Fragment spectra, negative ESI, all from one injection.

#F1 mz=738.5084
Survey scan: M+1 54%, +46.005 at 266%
279.2328 100 C18H31O2-
476.2775 5 C23H43NO7P-
738.5083 27 precursor
-> Lipid PE 36:4 (C41H74NO8P, [M-H]-); chains and positions are not fixed. Elutes at 716 s. Collision energy 21.5.

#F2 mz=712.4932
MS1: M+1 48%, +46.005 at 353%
219.2234 11
224.0918 4 C11H14NO4-
253.2166 47 C16H29O2-
277.2175 8 C18H29O2-
279.2329 100 C18H31O2-
427.0545 5
450.2633 12 C21H41NO7P-
552.0512 5
646.3855 5
712.4924 43 precursor
-> Likely formula C39H72NO8P ([M-H]-, ion C39H71NO8P-). Likely class: Glycerophospholipids. Elutes at 705 s. Collision energy 21.5.

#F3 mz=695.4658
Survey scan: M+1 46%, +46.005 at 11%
70.9061 8
70.9103 7
78.9575 16
152.9949 30 C3H6O5P-
279.2328 92 C18H31O2-
415.2254 100 C21H36O6P-
417.2382 6
433.2356 34 C21H38O7P-
695.4662 52 precursor
-> Level 3: PA 18:2_18:2 | C39H69O8P | [M-H]-. Chain lengths come from the fragments; sn-positions and double-bond positions are open. Elutes at 747 s. Collision energy 21.5.

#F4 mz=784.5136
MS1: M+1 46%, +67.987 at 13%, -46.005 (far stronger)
96.9726 11
219.0495 18
255.2319 29 C16H31O2-
277.2174 100 C18H29O2-
279.2322 40 C18H31O2-
417.2383 24
548.5733 12
697.4823 25 C39H70O8P- (C3H5NO2 lost)
724.6266 24
784.5148 96 precursor
-> Level 3: PS 36:3 | C42H76NO10P | [M-H]-. Sum composition; the individual chains are not resolved. Elutes at 721 s. Collision energy 21.5.

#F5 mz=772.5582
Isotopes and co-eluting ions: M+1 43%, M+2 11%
59.0123 5
71.0124 5
89.0229 14
101.0229 8
113.0230 4
119.0336 10
179.0552 8 C6H11O6-
546.4891 20 C35H64NO3-
564.5002 8 C35H66NO4-
726.5527 100 C41H76NO9- (CH2O2 lost)
-> Composition C42H78NO11-; not identified further. Likely class: Sphingolipids. Elutes at 707 s. Collision energy 21.5.

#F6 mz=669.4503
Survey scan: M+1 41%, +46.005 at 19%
65.8917 4
70.0640 41
78.9574 20
152.9945 35
255.2328 77 C16H31O2-
277.2176 34 C18H29O2-
391.2254 100 C19H36O6P-
409.2352 38 C19H38O7P-
413.2061 19
669.4506 61 precursor
-> Level 3: PA 16:0_18:3 | C37H67O8P | [M-H]-. Elutes at 744 s. Collision energy 21.5.

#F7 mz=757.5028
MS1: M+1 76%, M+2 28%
152.9947 8 C3H6O5P-
269.2479 20 C17H33O2-
277.2171 70 C18H29O2-
405.2396 3 C20H38O6P-
757.5025 100 precursor
-> [M-H]- of PG 17:0_18:3, C41H75O10P (rule-based lipid annotation). Chain lengths come from the fragments; sn-positions and double-bond positions are open. Elutes at 708 s. Collision energy 21.5.

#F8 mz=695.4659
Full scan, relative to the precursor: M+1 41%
70.9079 15
78.9575 17
152.9948 31 C3H6O5P-
279.2328 90 C18H31O2-
415.2253 100 C21H36O6P-
433.2346 36 C21H38O7P-
695.4645 55 precursor
-> Level 3: PA 18:2_18:2 | C39H69O8P | [M-H]-. Chain lengths come from the fragments; sn-positions and double-bond positions are open. Elutes at 736 s. Collision energy 21.5.

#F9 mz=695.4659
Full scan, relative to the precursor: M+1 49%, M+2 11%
78.9575 19
152.9948 37 C3H6O5P-
279.2329 93 C18H31O2-
415.2255 100 C21H36O6P-
433.2362 34 C21H38O7P-
695.4662 49 precursor
-> [M-H]- of PA 18:2_18:2, C39H69O8P (rule-based lipid annotation). Elutes at 726 s. Collision energy 21.5.

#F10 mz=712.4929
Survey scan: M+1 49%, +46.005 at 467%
73.0097 5
116.8861 5
157.8936 5
253.2172 60 C16H29O2-
255.2327 22 C16H31O2-
277.2171 72 C18H29O2-
279.2328 100 C18H31O2-
312.0317 6
499.9642 5
712.4935 81 precursor
-> Likely formula C39H72NO8P ([M-H]-, ion C39H71NO8P-). Likely class: Glycerophospholipids. Elutes at 716 s. Collision energy 21.5.

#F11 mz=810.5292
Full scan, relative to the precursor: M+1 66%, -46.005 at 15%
90.0613 5
112.9837 6
277.2176 11 C18H29O2-
279.2330 100 C18H31O2-
281.2476 6 C18H33O2-
571.4368 4 C36H59O5-
619.4448 4
656.8806 4
810.5297 81 precursor
-> Composition C44H77NO10P-; not identified further. Likely class: Glycerophospholipids. Elutes at 719 s. Collision energy 21.5.

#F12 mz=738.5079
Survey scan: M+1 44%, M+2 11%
277.2172 8 C18H29O2-
279.2328 100 C18H31O2-
281.2484 5 C18H33O2-
476.2783 6 C23H43NO7P-
738.5081 29 precursor
-> [M-H]- of PE 18:2_18:2, C41H74NO8P (rule-based lipid annotation). Elutes at 737 s. Collision energy 21.5.

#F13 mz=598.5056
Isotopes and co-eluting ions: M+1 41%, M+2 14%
310.2751 6 C19H36NO2-
316.3027 4
516.4780 7 C34H62NO2- (CH6O4 lost)
552.5005 100 C34H66NO4- (CH2O2 lost)
586.6791 4
-> Composition C35H68NO6-; not identified further. Likely class: Sphingolipids. Elutes at 726 s. Collision energy 21.5.

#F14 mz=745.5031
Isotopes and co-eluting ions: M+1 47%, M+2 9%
152.9949 7 C3H6O5P-
253.2169 25 C16H29O2-
255.2326 27 C16H31O2-
279.2330 15 C18H31O2-
281.2486 10 C18H33O2-
415.2269 3
417.2403 2 C21H38O6P-
490.6658 2
491.2776 2 C24H44O8P-
745.5032 100 precursor
-> Level 3: PG 34:2 | C40H75O10P | [M-H]-. Elutes at 715 s. Collision energy 21.5.

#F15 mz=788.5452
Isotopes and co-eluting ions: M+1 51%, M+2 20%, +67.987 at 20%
70.8857 5
80.9494 6
241.2171 26 C15H29O2-
279.2330 80 C18H31O2-
466.2936 7 C22H45NO7P-
728.5242 100 C40H75NO8P- (C2H4O2 lost)
-> Fragments are those of a phosphatidylcholine. Mass fits PC 15:0_18:2, C41H78NO8P, as [M+HCOO]-. Elutes at 708 s. Collision energy 21.5.

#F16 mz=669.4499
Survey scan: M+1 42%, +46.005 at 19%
78.9575 23
152.9945 38
219.1169 6 C17H15-
255.2324 77 C16H31O2-
277.2167 42 C18H29O2-
391.2248 100 C19H36O6P-
391.2709 8
409.2365 38 C19H38O7P-
413.2108 21
669.4474 63 precursor
-> phosphatidic acid; PA 16:0_18:3; C37H67O8P; [M-H]-. Elutes at 734 s. Collision energy 21.5.

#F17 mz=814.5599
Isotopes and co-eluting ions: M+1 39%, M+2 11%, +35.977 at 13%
267.2327 9 C17H31O2-
269.2492 23 C17H33O2-
277.2171 51 C18H29O2-
279.2330 18 C18H31O2-
494.3232 5
754.5389 100 C42H77NO8P- (C2H4O2 lost)
-> Lipid: PC 35:3 (C43H80NO8P, [M+HCOO]-). Sum composition; the individual chains are not resolved. Elutes at 732 s. Collision energy 21.5.

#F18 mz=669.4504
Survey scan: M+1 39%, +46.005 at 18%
78.9574 22
99.9149 9
152.9944 37
219.0194 14
255.2327 78 C16H31O2-
277.2173 32 C18H29O2-
391.2256 100 C19H36O6P-
409.2359 44 C19H38O7P-
413.2090 19 C21H34O6P-
669.4522 62 precursor
-> Lipid: PA 16:0_18:3 (C37H67O8P, [M-H]-). Double-bond positions are not determined. Elutes at 703 s. Collision energy 21.5.

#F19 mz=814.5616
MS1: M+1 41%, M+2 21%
127.0952 4
267.2329 47 C17H31O2-
279.2325 38 C18H31O2-
319.8906 4
336.7910 5
417.8243 5
481.7809 5
513.2559 6
563.6031 5
754.5396 100 C42H77NO8P- (C2H4O2 lost)
-> PC 17:1_18:2, C43H80NO8P, [M+HCOO]-; phosphatidylcholine by its class-specific fragments. Elutes at 715 s. Collision energy 21.5.

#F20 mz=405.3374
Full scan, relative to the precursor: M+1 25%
67.9480 1
78.0168 1
85.9834 1
113.1479 1
361.3478 9 C25H45O- (CO2 lost)
405.3372 100 precursor
-> Composition C26H45O3-; not identified further. Elutes at 735 s. Collision energy 21.5.

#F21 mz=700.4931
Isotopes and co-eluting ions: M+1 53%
241.2170 38 C15H29O2-
267.2343 4
279.2330 100 C18H31O2-
438.2631 6 C20H41NO7P-
700.4911 50 precursor
-> Tentative composition C38H71NO8P-. Elutes at 718 s. Collision energy 21.5.

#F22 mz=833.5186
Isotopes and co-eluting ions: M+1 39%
168.0589 2 C12H8O-•
193.9685 2
195.1185 2 C15H15-
241.0113 5 C6H10O8P-
279.2334 5 C18H31O2-
391.2249 4 C19H36O6P-
553.2780 5 C25H46O11P-
833.5185 100 precursor
-> Composition C43H78O13P-; not identified further. Likely class: Glycerophospholipids. Elutes at 717 s. Collision energy 21.5.

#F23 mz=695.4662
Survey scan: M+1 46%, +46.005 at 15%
78.9576 17
152.9947 30 C3H6O5P-
279.2329 92 C18H31O2-
415.2254 100 C21H36O6P-
433.2360 34 C21H38O7P-
695.4647 48 precursor
-> [M-H]- of PA 18:2_18:2, C39H69O8P (rule-based lipid annotation). Double-bond positions are not determined. Elutes at 705 s. Collision energy 21.5.

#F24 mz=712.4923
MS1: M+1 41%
255.2327 31 C16H31O2-
277.2171 100 C18H29O2-
452.2783 7 C21H43NO7P-
712.4922 37 precursor
-> phosphatidylethanolamine; PE 16:0_18:3; C39H72NO8P; [M-H]-. Double-bond positions are not determined. Elutes at 737 s. Collision energy 21.5.

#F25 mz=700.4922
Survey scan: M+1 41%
241.2169 30 C15H29O2-
279.2328 100 C18H31O2-
438.2614 8 C20H41NO7P-
700.4920 42 precursor
-> Level 3: PE 15:0_18:2 | C38H72NO8P | [M-H]-. Elutes at 739 s. Collision energy 21.5.

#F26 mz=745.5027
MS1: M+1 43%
152.9948 6 C3H6O5P-
255.2328 28 C16H31O2-
279.2329 58 C18H31O2-
391.2253 4 C19H36O6P-
483.2729 4 C22H44O9P-
745.5030 100 precursor
-> PG 16:0_18:2, C40H75O10P, [M-H]-; phosphatidylglycerol (or its isomer BMP) by its class-specific fragments. Elutes at 726 s. Collision energy 21.5.

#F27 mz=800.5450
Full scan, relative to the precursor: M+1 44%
255.2328 25 C16H31O2-
277.2173 80 C18H29O2-
279.2329 4 C18H31O2-
480.3091 7 C23H47NO7P-
740.5239 100 C41H75NO8P- (C2H4O2 lost)
-> [M+HCOO]- of PC 16:0_18:3, C42H78NO8P (rule-based lipid annotation). Elutes at 708 s. Collision energy 21.5.

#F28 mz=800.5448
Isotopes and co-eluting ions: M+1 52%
255.2327 20 C16H31O2-
277.2169 64 C18H29O2-
279.2329 11 C18H31O2-
480.3069 6
740.5233 100 C41H75NO8P- (C2H4O2 lost)
-> Fragments are those of a phosphatidylcholine. Mass fits PC 16:0_18:3, C42H78NO8P, as [M+HCOO]-. Elutes at 719 s. Collision energy 21.5.

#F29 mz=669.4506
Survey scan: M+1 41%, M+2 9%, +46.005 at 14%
78.9576 21
152.9948 31 C3H6O5P-
255.2330 68 C16H31O2-
277.2172 27 C18H29O2-
391.2254 100 C19H36O6P-
409.2361 41 C19H38O7P-
413.2096 16 C21H34O6P-
669.4504 56 precursor
-> phosphatidic acid; PA 16:0_18:3; C37H67O8P; [M-H]-. Elutes at 723 s. Collision energy 21.5.

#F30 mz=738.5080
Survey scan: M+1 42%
277.2172 100 C18H29O2-
279.2329 73 C18H31O2-
281.2485 44 C18H33O2-
476.2768 4 C23H43NO7P-
478.2947 6 C23H45NO7P-
738.5081 62 precursor
-> Lipid: PE 36:4 (C41H74NO8P, [M-H]-). Only the total of carbons and double bonds is known. Elutes at 747 s. Collision energy 21.5.

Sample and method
Species: Solanum lycopersicum
MS platform: Thermo Q Exactive Plus Orbitrap
Extract: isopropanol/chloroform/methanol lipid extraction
Strain: Moneymaker
Treatment: hypoxia (48 h waterlogging)
Material: roots
Method: C30 reversed phase, negative mode
Data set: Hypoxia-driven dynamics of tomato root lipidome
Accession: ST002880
